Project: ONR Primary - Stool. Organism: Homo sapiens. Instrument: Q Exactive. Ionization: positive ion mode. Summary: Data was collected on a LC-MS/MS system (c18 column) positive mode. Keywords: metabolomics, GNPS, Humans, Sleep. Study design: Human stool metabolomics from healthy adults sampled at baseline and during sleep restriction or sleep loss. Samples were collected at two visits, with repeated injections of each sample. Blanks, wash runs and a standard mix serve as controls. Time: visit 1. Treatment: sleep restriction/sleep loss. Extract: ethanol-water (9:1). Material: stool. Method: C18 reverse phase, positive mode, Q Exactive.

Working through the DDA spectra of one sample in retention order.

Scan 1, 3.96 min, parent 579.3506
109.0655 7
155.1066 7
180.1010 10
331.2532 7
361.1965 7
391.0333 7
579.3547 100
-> Unknown.

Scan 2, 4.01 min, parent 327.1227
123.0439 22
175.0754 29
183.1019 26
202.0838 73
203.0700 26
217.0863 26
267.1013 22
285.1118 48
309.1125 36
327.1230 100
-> Ion formula C19H19O5+; adduct and structure open.
Peak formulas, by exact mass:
123.0439 C7H7O2+
175.0754 C11H11O2+
203.0700 C12H11O3+
217.0863 C13H13O3+
267.1013 C17H15O3+
285.1118 C17H17O4+
309.1125 C19H17O4+
327.1230 C19H19O5+ precursor

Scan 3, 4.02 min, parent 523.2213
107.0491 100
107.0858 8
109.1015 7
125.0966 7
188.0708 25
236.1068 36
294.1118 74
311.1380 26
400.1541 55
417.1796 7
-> Ion C32H31N2O5+, likely [M+H]+ of C32H30N2O5; structure open.
Peak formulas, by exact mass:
107.0491 C7H7O+
107.0858 C8H11+
109.1015 C8H13+
125.0966 C8H13O+
188.0708 C11H10NO2+
236.1068 C16H14NO+
294.1118 C18H16NO3+
311.1380 C18H19N2O3+
400.1541 C25H22NO4+
417.1796 C25H25N2O4+

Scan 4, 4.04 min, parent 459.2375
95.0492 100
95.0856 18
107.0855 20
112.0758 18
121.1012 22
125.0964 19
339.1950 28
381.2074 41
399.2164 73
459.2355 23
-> Ion formula C26H35O7+; adduct and structure open.
Peak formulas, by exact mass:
95.0492 C6H7O+
95.0856 C7H11+
107.0855 C8H11+
121.1012 C9H13+
125.0964 C8H13O+
339.1950 C22H27O3+
381.2074 C24H29O4+
399.2164 C24H31O5+
459.2355 C26H35O7+ precursor

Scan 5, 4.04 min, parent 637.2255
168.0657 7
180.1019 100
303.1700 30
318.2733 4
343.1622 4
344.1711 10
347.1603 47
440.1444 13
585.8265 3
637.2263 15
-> Unassigned.

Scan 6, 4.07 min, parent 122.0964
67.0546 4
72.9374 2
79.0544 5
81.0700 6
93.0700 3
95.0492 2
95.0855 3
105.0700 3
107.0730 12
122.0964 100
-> Ion formula C8H12N+; adduct and structure open.
Peak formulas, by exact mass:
67.0546 C5H7+
79.0544 C6H7+
81.0700 C6H9+
93.0700 C7H9+
95.0855 C7H11+
105.0700 C8H9+
107.0730 C7H9N+•
122.0964 C8H12N+ precursor

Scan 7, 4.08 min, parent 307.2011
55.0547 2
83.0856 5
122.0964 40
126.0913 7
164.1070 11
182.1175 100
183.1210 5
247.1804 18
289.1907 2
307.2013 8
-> Best ion formula, uncertain: C17H27N2O3+.
Peak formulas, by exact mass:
83.0856 C6H11+
122.0964 C8H12N+
126.0913 C7H12NO+
164.1070 C10H14NO+
182.1175 C10H16NO2+
247.1804 C15H23N2O+
307.2013 C17H27N2O3+ precursor

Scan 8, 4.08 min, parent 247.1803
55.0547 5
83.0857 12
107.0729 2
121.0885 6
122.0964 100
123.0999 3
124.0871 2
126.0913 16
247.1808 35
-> Ion formula C15H23N2O+; adduct and structure open. Possibly an in-source product of 7.
Peak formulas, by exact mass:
55.0547 C4H7+
83.0857 C6H11+
122.0964 C8H12N+
126.0913 C7H12NO+
247.1808 C15H23N2O+ precursor

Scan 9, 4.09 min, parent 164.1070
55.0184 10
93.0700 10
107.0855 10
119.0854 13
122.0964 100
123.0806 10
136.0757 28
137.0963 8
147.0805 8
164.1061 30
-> Ion formula C10H14NO+; adduct and structure open.
Peak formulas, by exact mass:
55.0184 C3H3O+
93.0700 C7H9+
107.0855 C8H11+
119.0854 C9H11+
122.0964 C8H12N+
123.0806 C8H11O+
136.0757 C8H10NO+
137.0963 C9H13O+
147.0805 C10H11O+
164.1061 C10H14NO+ precursor

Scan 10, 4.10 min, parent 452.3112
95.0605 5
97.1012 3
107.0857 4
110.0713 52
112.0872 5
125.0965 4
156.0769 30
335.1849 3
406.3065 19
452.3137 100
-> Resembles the [M+H]+ spectrum of C16:0 N-Acyl Histidine (CCCCCCCCCCCCCCCC(=O)NC(Cc1c[nH]cn1)C(=O)O, m/z 394.3064); the precursor differs by +C2H2O2. So [M+H]+ of C24H41N3O5. The scaffold is a hypothesis.
Peak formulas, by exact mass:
95.0605 C5H7N2+
97.1012 C7H13+
107.0857 C8H11+
110.0713 C5H8N3+
125.0965 C8H13O+
156.0769 C6H10N3O2+
406.3065 C23H40N3O3+
452.3137 C24H42N3O5+ precursor

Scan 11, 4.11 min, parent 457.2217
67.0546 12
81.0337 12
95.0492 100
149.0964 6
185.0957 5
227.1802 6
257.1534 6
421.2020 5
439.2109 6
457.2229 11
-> Ion formula C26H33O7+; adduct and structure open.
Peak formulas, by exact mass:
67.0546 C5H7+
81.0337 C5H5O+
95.0492 C6H7O+
149.0964 C10H13O+
185.0957 C13H13O+
227.1802 C17H23+
257.1534 C17H21O2+
421.2020 C26H29O5+
439.2109 C26H31O6+
457.2229 C26H33O7+ precursor

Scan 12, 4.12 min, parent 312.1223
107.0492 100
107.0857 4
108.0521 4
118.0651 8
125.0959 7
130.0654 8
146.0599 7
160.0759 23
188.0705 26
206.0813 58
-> Ion C18H18NO4+, likely [M+H]+ of C18H17NO4; structure open. Likely class: Indoles and derivatives.
Peak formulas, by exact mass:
107.0492 C7H7O+
107.0857 C8H11+
118.0651 C8H8N+
125.0959 C8H13O+
130.0654 C9H8N+
146.0599 C9H8NO+
160.0759 C10H10NO+
188.0705 C11H10NO2+
206.0813 C11H12NO3+

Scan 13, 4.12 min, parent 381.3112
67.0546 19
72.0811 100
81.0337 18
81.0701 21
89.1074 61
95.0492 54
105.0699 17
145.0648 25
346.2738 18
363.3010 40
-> Best ion formula, uncertain: C22H41N2O3+.
Peak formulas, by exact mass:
67.0546 C5H7+
72.0811 C4H10N+
81.0337 C5H5O+
81.0701 C6H9+
89.1074 C4H13N2+
95.0492 C6H7O+
105.0699 C8H9+
145.0648 C10H9O+
346.2738 C22H36NO2+
363.3010 C22H39N2O2+

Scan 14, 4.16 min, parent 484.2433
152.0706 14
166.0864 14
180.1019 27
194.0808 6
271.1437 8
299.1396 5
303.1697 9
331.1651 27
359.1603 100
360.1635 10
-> Ion C26H34N3O6+, likely [M+H]+ of C26H33N3O6; structure open.
Peak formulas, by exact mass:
152.0706 C8H10NO2+
166.0864 C9H12NO2+
180.1019 C10H14NO2+
194.0808 C10H12NO3+
271.1437 C16H19N2O2+
299.1396 C17H19N2O3+
303.1697 C17H23N2O3+
331.1651 C18H23N2O4+
359.1603 C19H23N2O5+

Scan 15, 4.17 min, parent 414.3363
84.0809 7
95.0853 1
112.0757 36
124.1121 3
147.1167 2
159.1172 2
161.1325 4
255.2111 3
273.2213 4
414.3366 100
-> Ion formula C27H44NO2+; adduct and structure open.
Peak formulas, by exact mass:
84.0809 C5H10N+
112.0757 C6H10NO+
124.1121 C8H14N+
147.1167 C11H15+
159.1172 C12H15+
161.1325 C12H17+
255.2111 C19H27+
273.2213 C19H29O+
414.3366 C27H44NO2+ precursor

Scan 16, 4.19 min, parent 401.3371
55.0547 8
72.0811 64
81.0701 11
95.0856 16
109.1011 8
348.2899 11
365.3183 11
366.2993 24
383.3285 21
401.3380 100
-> Ion C22H45N2O4+, likely [M+H]+ of C22H44N2O4; structure open.
Peak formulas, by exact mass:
55.0547 C4H7+
72.0811 C4H10N+
81.0701 C6H9+
95.0856 C7H11+
109.1011 C8H13+
348.2899 C22H38NO2+
366.2993 C22H40NO3+
401.3380 C22H45N2O4+ precursor

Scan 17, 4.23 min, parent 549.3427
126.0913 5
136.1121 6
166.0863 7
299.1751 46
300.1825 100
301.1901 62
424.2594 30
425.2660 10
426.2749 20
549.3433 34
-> Ion C32H45N4O4+, likely [M+H]+ of C32H44N4O4; structure open. Likely class: Tetrapyrroles and derivatives.
Peak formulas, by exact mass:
126.0913 C7H12NO+
136.1121 C9H14N+
166.0863 C9H12NO2+
299.1751 C18H23N2O2+
300.1825 C18H24N2O2+•
301.1901 C18H25N2O2+
424.2594 C25H34N3O3+
425.2660 C25H35N3O3+•
426.2749 C25H36N3O3+
549.3433 C32H45N4O4+ precursor

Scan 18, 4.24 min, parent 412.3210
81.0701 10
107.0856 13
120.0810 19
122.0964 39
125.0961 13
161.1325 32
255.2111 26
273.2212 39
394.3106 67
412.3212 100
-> Ion formula C27H42NO2+; adduct and structure open. Likely class: Steroids and steroid derivatives.
Peak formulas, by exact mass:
81.0701 C6H9+
107.0856 C8H11+
120.0810 C8H10N+
122.0964 C8H12N+
125.0961 C8H13O+
161.1325 C12H17+
255.2111 C19H27+
273.2212 C19H29O+
394.3106 C27H40NO+
412.3212 C27H42NO2+ precursor

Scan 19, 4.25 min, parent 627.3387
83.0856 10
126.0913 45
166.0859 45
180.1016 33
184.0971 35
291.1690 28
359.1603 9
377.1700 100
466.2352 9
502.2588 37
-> Ion C33H47N4O8+, likely [M+H]+ of C33H46N4O8; structure open. Likely class: Tetrapyrroles and derivatives.
Peak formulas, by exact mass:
83.0856 C6H11+
126.0913 C7H12NO+
166.0859 C9H12NO2+
180.1016 C10H14NO2+
184.0971 C9H14NO3+
359.1603 C19H23N2O5+
377.1700 C19H25N2O6+
502.2588 C31H36NO5+

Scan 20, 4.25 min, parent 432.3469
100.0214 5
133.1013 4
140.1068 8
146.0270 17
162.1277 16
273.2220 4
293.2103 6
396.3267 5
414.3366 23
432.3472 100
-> Ion C27H46NO3+, likely [M+H]+ of C27H45NO3; structure open. Likely class: Steroids and steroid derivatives.
Peak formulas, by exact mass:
133.1013 C10H13+
140.1068 C8H14NO+
162.1277 C11H16N+
273.2220 C19H29O+
293.2103 C18H29O3+
396.3267 C27H42NO+
414.3366 C27H44NO2+
432.3472 C27H46NO3+ precursor

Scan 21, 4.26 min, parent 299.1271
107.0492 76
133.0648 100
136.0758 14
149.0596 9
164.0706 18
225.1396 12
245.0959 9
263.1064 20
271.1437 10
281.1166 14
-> Level 3: C18H18O4 | [M+H]+ | Enterolactone or isomer | O=C1OCC(Cc2cccc(O)c2)C1Cc1cccc(O)c1. Class: Furanoid lignans.
Peak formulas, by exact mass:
107.0492 C7H7O+
133.0648 C9H9O+
149.0596 C9H9O2+
245.0959 C18H13O+
263.1064 C18H15O2+
281.1166 C18H17O3+

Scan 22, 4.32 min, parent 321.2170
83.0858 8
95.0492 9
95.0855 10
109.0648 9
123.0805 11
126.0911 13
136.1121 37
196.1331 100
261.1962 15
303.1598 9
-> Best ion formula, uncertain: C18H29N2O3+.
Peak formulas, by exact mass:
83.0858 C6H11+
95.0492 C6H7O+
95.0855 C7H11+
109.0648 C7H9O+
123.0805 C8H11O+
126.0911 C7H12NO+
136.1121 C9H14N+
196.1331 C11H18NO2+
261.1962 C16H25N2O+

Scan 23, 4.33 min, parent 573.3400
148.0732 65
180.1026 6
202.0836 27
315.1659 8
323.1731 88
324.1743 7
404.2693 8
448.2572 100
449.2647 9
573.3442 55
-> No annotation.

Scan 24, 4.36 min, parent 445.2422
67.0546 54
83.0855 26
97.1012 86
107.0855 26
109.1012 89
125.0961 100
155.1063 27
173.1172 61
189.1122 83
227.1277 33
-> Best ion formula, uncertain: C22H37O9+.
Peak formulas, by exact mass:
67.0546 C5H7+
83.0855 C6H11+
97.1012 C7H13+
107.0855 C8H11+
109.1012 C8H13+
125.0961 C8H13O+
155.1063 C9H15O2+
173.1172 C9H17O3+
189.1122 C9H17O4+
227.1277 C12H19O4+

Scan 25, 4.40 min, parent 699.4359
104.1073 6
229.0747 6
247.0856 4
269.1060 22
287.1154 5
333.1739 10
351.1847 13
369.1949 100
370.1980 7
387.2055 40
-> No confident match or formula.

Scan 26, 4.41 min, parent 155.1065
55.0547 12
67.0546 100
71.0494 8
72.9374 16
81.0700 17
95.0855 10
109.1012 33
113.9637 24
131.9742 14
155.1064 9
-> Ion formula C9H15O2+; adduct and structure open.
Peak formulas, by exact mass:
55.0547 C4H7+
67.0546 C5H7+
71.0494 C4H7O+
81.0700 C6H9+
95.0855 C7H11+
109.1012 C8H13+
155.1064 C9H15O2+ precursor

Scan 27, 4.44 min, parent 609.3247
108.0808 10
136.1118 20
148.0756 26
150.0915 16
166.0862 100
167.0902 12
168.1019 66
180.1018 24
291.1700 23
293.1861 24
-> Ion formula C33H45N4O7+; adduct and structure open. Likely class: Tetrapyrroles and derivatives.
Peak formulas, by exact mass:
108.0808 C7H10N+
136.1118 C9H14N+
148.0756 C9H10NO+
150.0915 C9H12NO+
166.0862 C9H12NO2+
168.1019 C9H14NO2+
180.1018 C10H14NO2+
291.1700 C16H23N2O3+
293.1861 C16H25N2O3+

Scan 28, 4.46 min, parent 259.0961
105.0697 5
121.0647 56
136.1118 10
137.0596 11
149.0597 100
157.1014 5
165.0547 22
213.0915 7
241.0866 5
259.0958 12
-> Ion formula C15H15O4+; adduct and structure open. Likely class: Stilbenes.
Peak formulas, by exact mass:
105.0697 C8H9+
121.0647 C8H9O+
137.0596 C8H9O2+
149.0597 C9H9O2+
157.1014 C12H13+
165.0547 C9H9O3+
213.0915 C14H13O2+
241.0866 C15H13O3+
259.0958 C15H15O4+ precursor

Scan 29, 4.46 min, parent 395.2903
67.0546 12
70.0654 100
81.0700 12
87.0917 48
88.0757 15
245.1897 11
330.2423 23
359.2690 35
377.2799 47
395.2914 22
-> Ion C22H39N2O4+, likely [M+H]+ of C22H38N2O4; structure open.
Peak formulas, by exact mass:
67.0546 C5H7+
70.0654 C4H8N+
81.0700 C6H9+
87.0917 C4H11N2+
88.0757 C4H10NO+
245.1897 C17H25O+
330.2423 C21H32NO2+
359.2690 C22H35N2O2+
377.2799 C22H37N2O3+
395.2914 C22H39N2O4+ precursor

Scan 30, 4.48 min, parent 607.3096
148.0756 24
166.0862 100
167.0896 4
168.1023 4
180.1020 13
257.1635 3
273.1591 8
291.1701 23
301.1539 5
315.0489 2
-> Ion formula C33H43N4O7+; adduct and structure open. Likely class: Tetrapyrroles and derivatives.
Peak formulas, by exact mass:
148.0756 C9H10NO+
166.0862 C9H12NO2+
180.1020 C10H14NO2+
273.1591 C16H21N2O2+
291.1701 C16H23N2O3+
301.1539 C17H21N2O3+

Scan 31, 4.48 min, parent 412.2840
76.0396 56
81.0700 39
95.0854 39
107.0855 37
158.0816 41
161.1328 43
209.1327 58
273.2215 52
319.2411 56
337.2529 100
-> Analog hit: glycodeoxycholic acid | CC(CCC(=O)NCC(=O)O)C1CCC2C3CCC4CC(O)CCC4(C)C3CC(O)C12C | [M+H-2H2O]+ | delta -2.0157 | -H2. That gives C26H38NO3+. The formula is firmer than the structure.
Peak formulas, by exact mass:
76.0396 C2H6NO2+
81.0700 C6H9+
95.0854 C7H11+
107.0855 C8H11+
158.0816 C7H12NO3+
161.1328 C12H17+
209.1327 C16H17+
319.2411 C24H31+
337.2529 C24H33O+

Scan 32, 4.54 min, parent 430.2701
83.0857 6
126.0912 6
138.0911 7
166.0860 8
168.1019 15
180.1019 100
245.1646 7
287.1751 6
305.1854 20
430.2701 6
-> Ion formula C24H36N3O4+; adduct and structure open.
Peak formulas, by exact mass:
83.0857 C6H11+
126.0912 C7H12NO+
138.0911 C8H12NO+
166.0860 C9H12NO2+
168.1019 C9H14NO2+
180.1019 C10H14NO2+
245.1646 C15H21N2O+
287.1751 C17H23N2O2+
305.1854 C17H25N2O3+
430.2701 C24H36N3O4+ precursor

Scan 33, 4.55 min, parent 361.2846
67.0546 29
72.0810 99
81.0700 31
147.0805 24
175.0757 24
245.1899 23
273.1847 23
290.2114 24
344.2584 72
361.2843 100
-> Ion formula C22H37N2O2+; adduct and structure open.
Peak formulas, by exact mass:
67.0546 C5H7+
72.0810 C4H10N+
81.0700 C6H9+
147.0805 C10H11O+
175.0757 C11H11O2+
245.1899 C17H25O+
273.1847 C18H25O2+
290.2114 C18H28NO2+
344.2584 C22H34NO2+
361.2843 C22H37N2O2+ precursor

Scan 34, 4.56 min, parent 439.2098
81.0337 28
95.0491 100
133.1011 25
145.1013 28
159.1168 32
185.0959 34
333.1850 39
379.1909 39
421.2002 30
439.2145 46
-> Ion formula C26H31O6+; adduct and structure open.
Peak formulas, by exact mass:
81.0337 C5H5O+
95.0491 C6H7O+
133.1011 C10H13+
145.1013 C11H13+
159.1168 C12H15+
185.0959 C13H13O+
333.1850 C23H25O2+
379.1909 C24H27O4+
421.2002 C26H29O5+
439.2145 C26H31O6+ precursor

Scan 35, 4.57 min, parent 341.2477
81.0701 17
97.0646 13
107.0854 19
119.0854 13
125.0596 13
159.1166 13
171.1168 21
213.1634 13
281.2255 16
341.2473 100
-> Ion C23H33O2+, likely [M+H-2H2O]+ of C23H36O4; structure open. Likely class: Steroids and steroid derivatives.
Possible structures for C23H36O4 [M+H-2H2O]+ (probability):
CC(CC(=O)O)C1CCC2C3C=CC4CC(O)CCC4(C)C3CC(O)C12C (0.08)
CC(CC(=O)O)C1C=CC2C3C(O)CC4CC(O)CCC4(C)C3CCC12C (in silico) (0.03)
not listed (0.89)
Peak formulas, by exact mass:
81.0701 C6H9+
97.0646 C6H9O+
107.0854 C8H11+
119.0854 C9H11+
125.0596 C7H9O2+
159.1166 C12H15+
171.1168 C13H15+
213.1634 C16H21+
281.2255 C21H29+
341.2473 C23H33O2+ precursor

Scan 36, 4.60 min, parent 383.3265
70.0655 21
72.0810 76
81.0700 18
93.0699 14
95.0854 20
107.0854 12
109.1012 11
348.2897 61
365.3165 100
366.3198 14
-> Ion C22H43N2O3+, likely [M+H]+ of C22H42N2O3; structure open.
Peak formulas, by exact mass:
70.0655 C4H8N+
72.0810 C4H10N+
81.0700 C6H9+
93.0699 C7H9+
95.0854 C7H11+
107.0854 C8H11+
109.1012 C8H13+
348.2897 C22H38NO2+
365.3165 C22H41N2O2+

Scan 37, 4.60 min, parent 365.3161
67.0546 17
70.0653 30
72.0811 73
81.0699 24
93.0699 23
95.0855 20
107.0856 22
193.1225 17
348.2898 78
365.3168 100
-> Ion formula C22H41N2O2+; adduct and structure open. Possibly an in-source product of 36.
Peak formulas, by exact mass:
67.0546 C5H7+
70.0653 C4H8N+
72.0811 C4H10N+
81.0699 C6H9+
93.0699 C7H9+
95.0855 C7H11+
107.0856 C8H11+
193.1225 C12H17O2+
348.2898 C22H38NO2+
365.3168 C22H41N2O2+ precursor

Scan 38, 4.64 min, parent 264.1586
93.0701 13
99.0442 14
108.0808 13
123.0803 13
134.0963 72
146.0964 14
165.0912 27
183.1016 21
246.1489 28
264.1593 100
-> Ion formula C15H22NO3+; adduct and structure open.
Peak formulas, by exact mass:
93.0701 C7H9+
99.0442 C5H7O2+
108.0808 C7H10N+
123.0803 C8H11O+
134.0963 C9H12N+
146.0964 C10H12N+
165.0912 C10H13O2+
183.1016 C10H15O3+
246.1489 C15H20NO2+
264.1593 C15H22NO3+ precursor
